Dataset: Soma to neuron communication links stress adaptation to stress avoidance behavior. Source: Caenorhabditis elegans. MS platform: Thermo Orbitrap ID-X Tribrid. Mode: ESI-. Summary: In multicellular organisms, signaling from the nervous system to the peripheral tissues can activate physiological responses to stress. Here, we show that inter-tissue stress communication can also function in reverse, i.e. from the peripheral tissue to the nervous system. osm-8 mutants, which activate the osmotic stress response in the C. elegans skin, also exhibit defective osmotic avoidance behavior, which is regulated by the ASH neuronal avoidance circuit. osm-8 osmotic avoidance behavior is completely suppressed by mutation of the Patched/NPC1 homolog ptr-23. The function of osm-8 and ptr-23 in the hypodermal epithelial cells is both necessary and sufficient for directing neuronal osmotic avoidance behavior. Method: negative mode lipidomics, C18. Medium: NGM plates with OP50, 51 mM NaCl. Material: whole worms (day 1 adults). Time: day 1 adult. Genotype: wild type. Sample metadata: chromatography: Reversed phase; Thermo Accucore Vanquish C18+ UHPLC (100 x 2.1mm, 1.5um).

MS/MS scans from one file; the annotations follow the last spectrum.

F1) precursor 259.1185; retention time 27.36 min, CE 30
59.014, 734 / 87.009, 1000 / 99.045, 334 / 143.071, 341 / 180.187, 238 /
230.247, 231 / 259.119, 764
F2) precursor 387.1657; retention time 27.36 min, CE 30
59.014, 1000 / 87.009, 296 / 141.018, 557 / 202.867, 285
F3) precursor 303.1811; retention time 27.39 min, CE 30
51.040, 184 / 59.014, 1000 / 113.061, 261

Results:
F1 (259.1185): Fragment formulas: 143.071 C7H11O3-, 99.045 C5H7O2-, 87.009 C3H3O3-, 59.014 C2H3O2-. The ion is C12H19O6-. (p = 1.00)
F2 (387.1657): The ion is C18H27O9-.
F3 (303.1811): The ion is C15H27O6-. (p = 0.91)
